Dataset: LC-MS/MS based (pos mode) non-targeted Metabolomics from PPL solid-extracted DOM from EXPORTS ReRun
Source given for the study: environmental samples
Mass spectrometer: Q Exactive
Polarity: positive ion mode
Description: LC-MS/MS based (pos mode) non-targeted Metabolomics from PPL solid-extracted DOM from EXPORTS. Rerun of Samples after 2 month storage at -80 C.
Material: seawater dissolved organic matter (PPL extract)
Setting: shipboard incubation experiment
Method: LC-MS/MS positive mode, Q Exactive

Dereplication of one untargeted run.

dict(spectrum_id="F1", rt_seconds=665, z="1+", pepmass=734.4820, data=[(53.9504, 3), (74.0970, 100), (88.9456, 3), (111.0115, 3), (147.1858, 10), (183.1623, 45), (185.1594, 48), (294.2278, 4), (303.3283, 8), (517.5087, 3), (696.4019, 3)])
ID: Not annotated.

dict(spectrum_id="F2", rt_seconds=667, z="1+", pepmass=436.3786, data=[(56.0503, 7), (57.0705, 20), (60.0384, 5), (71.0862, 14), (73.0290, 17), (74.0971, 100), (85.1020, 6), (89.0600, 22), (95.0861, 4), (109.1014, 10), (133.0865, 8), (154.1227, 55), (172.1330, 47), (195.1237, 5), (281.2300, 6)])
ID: Ion formula C27H50NO3+; adduct and structure open.

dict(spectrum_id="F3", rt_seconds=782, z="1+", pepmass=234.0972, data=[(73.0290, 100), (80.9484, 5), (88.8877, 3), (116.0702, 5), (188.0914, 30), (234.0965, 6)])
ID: Ion formula C9H16NO6+; adduct and structure open. Class: Carboxylic acids and derivatives.
Candidates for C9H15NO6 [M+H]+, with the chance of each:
0.42 2-[bis(2-formyloxyethyl)amino]ethyl formate, O=COCCN(CCOC=O)CCOC=O
0.05 3-[bis(2-formyloxyethyl)amino]propanoic acid, O=COCCN(CCOC=O)CCC(=O)O
0.04 3-[bis(2-carboxyethyl)amino]propanoic acid, O=C(O)CCN(CCC(=O)O)CCC(=O)O
0.49 something else

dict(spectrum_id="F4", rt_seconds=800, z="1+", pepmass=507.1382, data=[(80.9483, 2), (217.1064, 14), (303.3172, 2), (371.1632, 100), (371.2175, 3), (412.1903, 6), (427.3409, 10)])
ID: Unknown.

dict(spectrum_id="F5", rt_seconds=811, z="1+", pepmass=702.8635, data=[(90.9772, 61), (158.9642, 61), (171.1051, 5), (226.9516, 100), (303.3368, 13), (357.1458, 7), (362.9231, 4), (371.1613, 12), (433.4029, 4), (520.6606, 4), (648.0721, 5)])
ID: No annotation.

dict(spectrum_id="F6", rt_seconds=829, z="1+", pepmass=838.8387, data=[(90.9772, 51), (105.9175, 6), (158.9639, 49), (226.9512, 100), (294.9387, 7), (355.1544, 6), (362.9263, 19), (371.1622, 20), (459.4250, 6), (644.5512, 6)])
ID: No annotation.

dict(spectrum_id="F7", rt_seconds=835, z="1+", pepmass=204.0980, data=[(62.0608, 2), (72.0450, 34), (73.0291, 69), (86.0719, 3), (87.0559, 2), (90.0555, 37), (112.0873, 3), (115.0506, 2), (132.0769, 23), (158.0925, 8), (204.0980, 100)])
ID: Tentative composition C7H14N3O4+.
